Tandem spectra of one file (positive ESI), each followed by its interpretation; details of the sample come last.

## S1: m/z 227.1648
67.0541:100[C5H7+] 95.0854:98[C7H11+] 81.0697:91[C6H9+] 55.0541:90[C4H7+] 69.0697:62[C5H9+] 79.0540:56[C6H7+] 93.0698:56[C7H9+] 109.1011:41[C8H13+] 107.0854:33[C8H11+] 209.1541:23[C13H21O2+ loss of H2O] 83.0490:22[C5H7O+] 57.0698:22[C4H9+] 90.9477:20 171.1016:18[C9H15O3+ loss of C4H8]
Assignment: Level 3: related to the [M+H-H2O]+ ion of 12-Hydroxy lauric acid, O=C(O)CCCCCCCCCCCO, with +CO (+27.9949 Da). That gives C13H23O3+. The link is tentative. RT 37 s.

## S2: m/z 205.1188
68.0493:100[C4H6N+] 60.0443:57[C2H6NO+] 84.0443:56[C4H6NO+] 110.0600:43[C6H8NO+ loss of C2H9NO3] 82.0650:34[C5H8N+] 98.0599:29[C5H8NO+] 86.0599:27[C4H8NO+] 187.1081:24[C8H15N2O3+ loss of H2O] 85.0283:19[C4H5O2+] 56.0494:19[C3H6N+] 102.0549:19[C4H8NO2+] 80.0494:18[C5H6N+] 83.0603:18[C4H7N2+] 70.0650:17[C4H8N+]
Assignment: The ion is C8H17N2O4+. RT 38 s.

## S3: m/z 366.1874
163.1078:100[C6H15N2O3+] 187.1080:86[C8H15N2O3+] 205.1187:81[C8H17N2O4+] 162.0761:53[C6H12NO4+] 144.0654:35[C6H10NO3+] 186.0760:23[C8H12NO4+] 115.0387:20[C5H7O3+] 204.0868:16[C8H14NO5+] 126.0547:16[C6H8NO2+] 84.0441:15[C4H6NO+] 145.0972:15[C6H13N2O2+] 169.0969:12[C8H13N2O2+] 98.0598:12[C5H8NO+] 102.0547:12[C4H8NO2+]
Assignment: Ion C14H28N3O8+, likely [M+H]+ of C14H27N3O8; structure open. Likely class: Organooxygen compounds. RT 38 s.

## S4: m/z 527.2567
163.1079:100[C6H15N2O3+] 205.1189:48[C8H17N2O4+] 366.1891:25 162.0761:22[C6H12NO4+] 204.0869:20[C8H14NO5+] 187.1081:16[C8H15N2O3+] 186.0768:14[C8H12NO4+] 348.1768:9[C14H26N3O7+] 324.1782:6 306.7576:5 400.4870:5 461.1804:5 169.0977:5[C8H13N2O2+]
Assignment: Ion C20H39N4O12+, likely [M+H]+ of C20H38N4O12; structure open. Likely class: Organooxygen compounds. RT 39 s.

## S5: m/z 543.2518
221.1134:100[C8H17N2O5+] 163.1075:70[C6H15N2O3+] 162.0759:29[C6H12NO4+] 382.1834:27 263.1241:22[C10H19N2O6+] 220.0818:18[C8H14NO6+] 205.1184:17[C8H17N2O4+] 187.1078:10[C8H15N2O3+] 245.1137:9[C10H17N2O5+] 324.1766:9[C12H26N3O7+] 202.0708:8[C8H12NO5+] 144.0653:8[C6H10NO3+] 84.0440:5[C4H6NO+] 227.1036:5[C10H15N2O4+]
Assignment: Ion C20H39N4O13+, likely [M+H]+ of C20H38N4O13; structure open. Likely class: Organooxygen compounds. RT 40 s.

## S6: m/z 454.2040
163.1077:100[C6H15N2O3+] 205.1185:36[C8H17N2O4+] 187.1080:15[C8H15N2O3+] 274.0928:12[C11H16NO7+] 292.1040:11[C11H18NO8+] 145.0973:10[C6H13N2O2+] 190.0708:10[C7H12NO5+] 172.0611:7[C7H10NO4+] 162.0761:7[C6H12NO4+] 293.1357:7 84.0443:6[C4H6NO+] 148.0603:5[C5H10NO4+] 102.0545:5[C4H8NO2+] 85.0284:5[C4H5O2+]
Assignment: Ion C17H32N3O11+, likely [M+H]+ of C17H31N3O11; structure open. RT 40 s.
Structure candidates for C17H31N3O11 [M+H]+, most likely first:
3''-Oxogentamicin A2, NC1CC(N)C(OC2OC(CO)C(O)C(O)C2N)C(O)C1OC1OCC(O)C(=O)C1O 0.14
none of these 0.86

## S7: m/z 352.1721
163.1080:100[C6H15N2O3+] 162.0764:84[C6H12NO4+] 191.1032:65[C7H15N2O4+] 144.0658:54[C6H10NO3+] 145.0973:30[C6H13N2O2+] 115.0392:27[C5H7O3+] 173.0927:26[C7H13N2O3+] 154.0505:14[C7H8NO3+] 84.0442:12[C4H6NO+] 127.0394:10[C6H7O3+] 98.0599:9[C5H8NO+] 109.0283:9[C6H5O2+] 97.0286:8[C5H5O2+] 126.0553:8[C6H8NO2+]
Assignment: Ion C13H26N3O8+, likely [M+H]+ of C13H25N3O8; structure open. Likely class: Organooxygen compounds. RT 40 s.

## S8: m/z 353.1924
72.0808:100[C4H10N+] 84.0808:30[C5H10N+] 204.1234:20[C9H18NO4+] 114.0914:18[C6H12NO+] 168.1021:17[C9H14NO2+] 186.1127:15[C9H16NO3+] 70.0651:10[C4H8N+] 353.1924:9[C14H29N2O8+ precursor] 139.0391:6[C7H7O3+] 202.1077:5[C9H16NO4+] 336.1657:5[C14H26NO8+ loss of NH3] 144.1021:5[C7H14NO2+] 86.0964:4[C5H12N+] 318.1555:4[C14H24NO7+ loss of H2O + NH3]
Assignment: Ion C14H29N2O8+, likely [M+H]+ of C14H28N2O8; structure open. RT 41 s.

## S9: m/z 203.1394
72.0806:100[C4H10N+] 70.0649:72[C4H8N+] 168.1021:21[C9H14NO2+ loss of H2O + NH3] 84.0806:6[C5H10N+] 126.0913:4[C7H12NO+ loss of C2H7NO2] 136.0756:3
Assignment: Ion formula probably C9H19N2O3+. RT 42 s.

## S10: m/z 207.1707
102.0912:100[C5H12NO+] 72.0806:92[C4H10N+] 116.1069:49[C6H14NO+ loss of C3H9NO2] 58.0650:31[C3H8N+] 146.1177:15[C7H16NO2+ loss of C2H7NO] 88.0756:9[C4H10NO+] 70.0650:4[C4H8N+] 100.0755:3
Assignment: The ion is C9H23N2O3+. Likely class: Organonitrogen compounds. RT 43 s.

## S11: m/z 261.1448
84.0806:100[C5H10N+] 128.0707:94[C6H10NO2+] 124.9226:40 82.0650:34[C5H8N+] 55.0541:19[C4H7+] 70.0653:16[C4H8N+] 130.0863:14[C6H12NO2+] 97.0286:13[C5H5O2+] 136.0754:9[C8H10NO+] 107.0498:7[C7H7O+] 98.0597:6[C5H8NO+] 89.0299:5
Assignment: The ion is C11H21N2O5+. Likely class: Carboxylic acids and derivatives. RT 44 s.

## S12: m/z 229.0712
69.0334:100[C4H5O+] 97.0284:58[C5H5O2+] 81.0334:32[C5H5O+] 85.0283:26[C4H5O2+] 71.0126:22[C3H3O2+] 57.0334:20[C3H5O+] 83.0490:18[C5H7O+] 95.0491:17[C6H7O+] 55.0178:15[C3H3O+] 111.0441:12[C6H7O2+] 67.0541:10[C5H7+] 139.0391:10[C7H7O3+ loss of C3H6O3] 79.0541:9[C6H7+] 123.0441:8[C7H7O2+]
Assignment: The ion is C10H13O6+. RT 50 s.

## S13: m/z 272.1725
70.0654:100[C4H8N+] 60.0559:43 116.0714:19[C5H10NO2+] 175.1205:15 125.0466:13[C4H5N4O+] 69.0338:12[C4H5O+] 112.0875:10[C5H10N3+] 100.0762:9[C5H10NO+] 127.0511:8[C5H7N2O2+] 84.0449:8[C4H6NO+] 98.0606:8[C5H8NO+] 169.0733:7 151.0627:7 97.0289:7[C5H5O2+]
Assignment: Ion C11H22N5O3+, likely [M+H]+ of C11H21N5O3; structure open. Likely class: Carboxylic acids and derivatives. RT 50 s.
Structure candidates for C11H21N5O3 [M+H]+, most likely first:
NC(N)=NCCCC(N)C(=O)N1CCCC1C(=O)O 0.40
Prolylarginine, N=C(N)NCCCC(NC(=O)C1CCCN1)C(=O)O 0.07
none of these 0.53

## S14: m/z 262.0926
97.0282:100[C5H5O2+] 84.0442:78[C4H6NO+] 81.0333:63[C5H5O+] 180.0655:57[C9H10NO3+ loss of CH6O4] 131.0575:38 87.0313:37 130.0610:32 134.0599:32[C8H8NO+] 85.0282:26[C4H5O2+] 114.0548:24[C5H8NO2+] 162.0549:21[C9H8NO2+] 130.0497:20[C5H8NO3+] 69.0333:18[C4H5O+] 96.0442:17[C5H6NO+]
Assignment: The ion is C10H16NO7+. RT 51 s.
Structure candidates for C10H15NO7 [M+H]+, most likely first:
O=C(O)C1CCC(=O)N1CC1(O)OCC(O)C1O (in silico) 0.07
O=C(O)CCC(C(=O)O)N1CC(O)CC1C(=O)O 0.07
O=C(O)C1CCC(=O)N1CC1OC(O)C(O)C1O (in silico) 0.03
none of these 0.83

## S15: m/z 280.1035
97.0284:100[C5H5O2+] 84.0444:92[C4H6NO+] 180.0657:83[C9H10NO3+] 81.0335:73[C5H5O+] 130.0500:44[C5H8NO3+] 131.0577:35 134.0601:29[C8H8NO+] 226.0714:28[C10H12NO5+ loss of 3 H2O] 114.0550:28[C5H8NO2+] 162.0551:27[C9H8NO2+] 85.0284:26[C4H5O2+] 102.0549:23[C4H8NO2+] 87.0315:22 216.0869:22[C9H14NO5+ loss of CH2O2 + H2O]
Assignment: Ion C10H18NO8+, likely [M+H]+ of C10H17NO8; structure open. Likely class: Carboxylic acids and derivatives. RT 51 s.
Structure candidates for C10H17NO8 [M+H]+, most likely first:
O=C(O)CCC(NCC1(O)OCC(O)C1O)C(=O)O (in silico) 0.07
O=C(O)CCC(NCC(=O)C(O)C(O)CO)C(=O)O (in silico) 0.04
NC(CCC(=O)O)C(=O)OCC1OC(O)C(O)C1O 0.04
none of these 0.85

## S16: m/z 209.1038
110.0713:100[C5H8N3+ loss of C4H5NO2] 114.0914:68[C6H12NO+ loss of C3HN3O] 72.0807:56[C4H10N+] 150.0917:54 136.0872:34[C7H10N3+ loss of C2H3NO2] 82.0525:34 132.0684:32[C8H8N2+•] 161.0713:31 96.0444:21[C5H6NO+] 119.0605:18[C7H7N2+ loss of C2H6N2O2] 145.0763:17 191.0820:12 84.0444:12[C4H6NO+] 70.0651:10[C4H8N+]
Assignment: Ion formula probably C9H13N4O2+. Likely class: Carboxylic acids and derivatives. RT 51 s.

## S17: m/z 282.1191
132.0654:100[C5H10NO3+] 72.0441:50[C3H6NO+] 73.0282:31[C3H5O2+] 85.0282:30[C4H5O2+] 114.0548:28[C5H8NO2+] 57.0333:19[C3H5O+] 115.0388:18[C5H7O3+] 69.0333:18[C4H5O+] 150.0761:17[C5H12NO4+] 60.0442:14[C2H6NO+] 97.0282:11[C5H5O2+] 96.0442:9[C5H6NO+] 133.0495:8[C5H9O4+] 84.0442:8[C4H6NO+]
Assignment: The ion is C10H20NO8+. Likely class: Organooxygen compounds. RT 51 s.

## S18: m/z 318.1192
180.0660:100[C9H10NO3+] 152.0708:48[C8H10NO2+] 164.0710:19[C9H10NO2+] 166.0504:19[C8H8NO3+] 168.0660:17[C8H10NO3+] 300.1093:15 182.0815:14[C9H12NO3+] 162.0553:14[C9H8NO2+] 198.0765:13[C9H12NO4+] 136.0759:13[C8H10NO+] 282.0986:12 234.0770:12[C12H12NO4+ loss of CH8O4] 264.0881:10 193.0737:10[C10H11NO3+•]
Assignment: The ion is C13H20NO8+. RT 52 s.

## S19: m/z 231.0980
56.0493:100[C3H6N+] 102.0547:63[C4H8NO2+] 84.0441:48[C4H6NO+] 185.0922:30[C8H13N2O3+ loss of CH2O2] 70.0649:21[C4H8N+] 84.0805:20[C5H10N+] 74.0598:20[C3H8NO+] 141.0657:19[C6H9N2O2+ loss of C3H6O3] 139.0865:17[C7H11N2O+ loss of C2H4O4] 95.0601:16[C5H7N2+] 124.0755:15[C7H10NO+] 165.0659:13[C8H9N2O2+ loss of CH6O3] 130.0497:12[C5H8NO3+] 168.0656:11[C8H10NO3+ loss of CH5NO2]
Assignment: The ion is C9H15N2O5+. Likely class: Carboxylic acids and derivatives. RT 52 s.

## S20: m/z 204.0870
98.0599:100[C5H8NO+] 84.0443:90[C4H6NO+] 126.0549:84[C6H8NO2+ loss of C2H6O3] 73.0521:65 140.0707:61[C7H10NO2+ loss of CH2O2 + H2O] 70.0650:60[C4H8N+] 60.0443:44[C2H6NO+] 72.0443:44[C3H6NO+] 80.0493:42[C5H6N+] 112.0756:39[C6H10NO+ loss of C2H4O4] 72.0806:38[C4H10N+] 84.0806:32[C5H10N+] 58.0286:32[C2H4NO+] 85.0283:32[C4H5O2+]
Assignment: The ion is C8H14NO5+. RT 52 s.

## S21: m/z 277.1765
164.1071:100[C10H14NO+] 86.0963:83[C5H12N+] 128.1069:73[C7H14NO+] 84.0807:65[C5H10N+] 84.0443:65[C4H6NO+] 145.1335:61[C7H17N2O+] 223.1444:51[C12H19N2O2+ loss of 3 H2O] 130.0498:24[C5H8NO3+] 187.1443:23[C9H19N2O2+ loss of C3H6O3] 102.0549:18[C4H8NO2+] 96.0443:16[C5H6NO+] 126.0913:16[C7H12NO+] 74.0600:13[C3H8NO+] 70.0650:12[C4H8N+]
Assignment: Ion C12H25N2O5+, likely [M+H]+ of C12H24N2O5; structure open. RT 54 s.

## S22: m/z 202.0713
102.0911:100[C5H12NO+ loss of C3O4] 62.0598:44[C2H8NO+] 156.0655:35[C7H10NO3+ loss of CH2O2] 84.0441:19[C4H6NO+] 70.0649:18[C4H8N+] 114.0548:11[C5H8NO2+ loss of C3H4O3] 85.0645:11[C5H9O+] 70.0285:10[C3H4NO+] 84.0805:10[C5H10N+] 68.0492:7[C4H6N+] 57.0697:6[C4H9+] 85.0282:6[C4H5O2+] 82.0649:6[C5H8N+] 81.0697:5[C6H9+]
Assignment: The ion is C8H12NO5+. RT 54 s.

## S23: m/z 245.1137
70.0650:100[C4H8N+] 72.0806:60[C4H10N+] 114.0913:30[C6H12NO+] 161.0711:28[C9H9N2O+ loss of CH8O4] 120.0808:26[C8H10N+] 179.0819:25[C9H11N2O2+ loss of CH6O3] 150.0915:20[C9H12NO+ loss of CH5NO4] 163.0869:18[C9H11N2O+ loss of CH6O4] 84.0807:17[C5H10N+] 142.0612:14 149.0712:13[C8H9N2O+ loss of C2H8O4] 98.0600:11[C5H8NO+] 197.0926:11[C9H13N2O3+ loss of CH4O2] 133.0762:10[C8H9N2+]
Assignment: Ion formula probably C10H17N2O5+. RT 54 s.

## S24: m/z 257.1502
257.1493:100[C12H21N2O4+ precursor] 108.0440:44[C6H6NO+] 125.0705:32[C6H9N2O+] 72.0804:23[C4H10N+] 98.0961:12[C6H12N+] 84.0441:12[C4H6NO+] 199.1075:11[C9H15N2O3+ loss of C3H6O] 82.0648:9[C5H8N+] 240.0861:8 144.1016:8[C7H14NO2+] 149.0228:8 142.0858:7[C7H12NO2+] 70.0648:7[C4H8N+] 128.9868:6
Assignment: Ion formula probably C12H21N2O4+. RT 56 s.

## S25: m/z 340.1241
126.0547:100[C6H8NO2+] 190.0708:76[C7H12NO5+] 98.0598:48[C5H8NO+] 172.0604:47[C7H10NO4+] 144.0654:38[C6H10NO3+] 84.0442:14[C4H6NO+] 97.0282:11[C5H5O2+] 85.0283:10[C4H5O2+] 69.0333:10[C4H5O+] 130.0495:10[C5H8NO3+] 73.0282:8[C3H5O2+] 148.0602:8[C5H10NO4+] 304.1025:7[C12H18NO8+ loss of 2 H2O] 81.0333:7[C5H5O+]
Assignment: Ion C12H22NO10+, likely [M+H]+ of C12H21NO10; structure open. RT 59 s.

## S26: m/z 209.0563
148.0634:100[C8H8N2O+•] 150.0916:54 114.0914:47 72.0807:41 100.0393:34[C4H6NO2+] 125.0346:32[C5H5N2O2+ loss of C4H4O2] 147.0555:28[C8H7N2O+ loss of CH2O3] 96.0443:19[C5H6NO+] 55.9344:16 93.0699:12[C7H9+] 163.0506:10[C8H7N2O2+ loss of CH2O2] 67.0541:9[C5H7+] 81.0334:9[C5H5O+] 92.0495:9[C6H6N+]
Assignment: The ion is C9H9N2O4+. RT 64 s.

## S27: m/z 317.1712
168.0893:100[C8H12N2O2+•] 114.0911:39[C6H12NO+] 72.0805:30[C4H10N+] 70.0649:30[C4H8N+] 180.0516:26 84.0805:23[C5H10N+] 181.0541:21 317.1714:20[C14H25N2O6+ precursor] 81.0445:19[C4H5N2+] 87.0438:17[C4H7O2+] 152.0703:14[C8H10NO2+] 167.0815:12[C8H11N2O2+] 129.1024:11[C6H13N2O+] 150.0915:10[C9H12NO+]
Assignment: Ion C14H25N2O6+, likely [M+H]+ of C14H24N2O6; structure open. RT 65 s.

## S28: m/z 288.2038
156.0767:100[C6H10N3O2+] 175.1190:30[C6H15N4O2+] 86.0962:29[C5H12N+] 138.0661:29[C6H8N3O+] 70.0650:23[C4H8N+] 60.0555:13 116.0705:10[C5H10NO2+] 112.0504:8[C4H6N3O+] 158.0924:8[C6H12N3O2+] 137.0457:8[C5H5N4O+] 288.2036:7[C12H26N5O3+ precursor] 156.1132:6[C7H14N3O+] 152.0566:5[C5H6N5O+] 152.0704:5[C8H10NO2+]
Assignment: Ion C12H26N5O3+, likely [M+H]+ of C12H25N5O3; structure open. Likely class: Carboxylic acids and derivatives. RT 65 s.

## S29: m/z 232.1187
72.0806:100[C4H10N+] 186.1128:84[C9H16NO3+ loss of CH2O2] 87.0314:70 168.1022:63[C9H14NO2+ loss of CH2O2 + H2O] 84.0807:56[C5H10N+] 131.0577:43 70.0650:38[C4H8N+] 59.0365:23 114.0549:21[C5H8NO2+] 85.0283:20[C4H5O2+] 214.1079:19[C10H16NO4+ loss of H2O] 148.0617:19 114.0912:18[C6H12NO+] 55.0541:17[C4H7+]
Assignment: The ion is C10H18NO5+. Likely class: Carboxylic acids and derivatives. RT 65 s.

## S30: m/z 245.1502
70.0655:100[C4H8N+] 161.0722:34 179.0830:29 114.0921:29[C6H12NO+] 72.0812:28[C4H10N+] 113.1081:23[C6H13N2+] 150.0925:21 163.0880:19 84.0812:19[C5H10N+] 149.0722:18 120.0816:18[C8H10N+] 133.0770:17[C8H9N2+] 197.0939:16 227.1058:14
Assignment: The ion is C11H21N2O4+. Another ion of the same compound would help confirm this. RT 66 s.

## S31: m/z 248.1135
84.0443:100[C4H6NO+] 174.0765:47[C7H12NO4+ loss of C3H6O2] 128.0705:31[C6H10NO2+] 156.0656:31[C7H10NO3+ loss of C3H8O3] 82.0650:30[C5H8N+] 110.0600:28[C6H8NO+] 59.0490:18[C3H7O+] 131.9504:12 202.1081:8[C9H16NO4+ loss of CH2O2] 55.9344:8 69.0334:7[C4H5O+] 85.0283:7[C4H5O2+] 102.0548:6[C4H8NO2+] 152.0708:6[C8H10NO2+ loss of C2H8O4]
Assignment: Ion C10H18NO6+, likely [M+H]+ of C10H17NO6; structure open. Likely class: Carboxylic acids and derivatives. RT 68 s.
Structure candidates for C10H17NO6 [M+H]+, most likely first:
COC(=O)CC(C)NC(CCC(=O)O)C(=O)O (in silico) 0.11
none of these 0.89

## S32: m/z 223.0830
137.0459:100[C5H5N4O+ loss of C4H6O2] 100.0393:22[C4H6NO2+] 139.0504:22 177.0663:10 69.0334:8[C4H5O+] 92.0494:6[C6H6N+] 205.0615:5 120.0444:5[C7H6NO+] 82.0286:5[C4H4NO+] 54.0338:5[C3H4N+] 55.0178:5[C3H3O+] 96.0443:4[C5H6NO+] 93.0698:4 181.0609:4
Assignment: Ion C9H11N4O3+, likely [M+H]+ of C9H10N4O3; structure open. RT 70 s.
Structure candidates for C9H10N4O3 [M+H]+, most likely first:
9-[(2R,4S)-4-hydroxyoxolan-2-yl]-1H-purin-6-one, O=c1[nH]cnc2c1ncn2C1CC(O)CO1 0.07
9-[(2R,4S)-4-(hydroxymethyl)oxetan-2-yl]-1H-purin-6-one, O=c1[nH]cnc2c1ncn2C1CC(CO)O1 0.07
none of these 0.86

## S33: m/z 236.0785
194.0673:100[C7H8N5O2+ loss of C2H2O] 139.0614:71[C5H7N4O+ loss of C4H3NO2] 166.0724:28[C6H8N5O+ loss of C3H2O2] 120.0807:20 72.0807:14 100.0756:13 101.0790:11 136.0616:7[C5H6N5+] 110.0712:5[C5H8N3+] 192.0482:5 70.0650:4 150.0776:3
Assignment: The ion is C9H10N5O3+. Likely class: Pteridines and derivatives. RT 73 s.

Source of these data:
Sample origin: Burkholderia
MS platform: Orbitrap ID-X
Preparation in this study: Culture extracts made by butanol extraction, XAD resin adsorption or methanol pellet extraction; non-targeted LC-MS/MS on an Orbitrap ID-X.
Sample metadata: medium: M20; extract: butanol; method: Orbitrap ID-X LC-MS/MS
Dataset: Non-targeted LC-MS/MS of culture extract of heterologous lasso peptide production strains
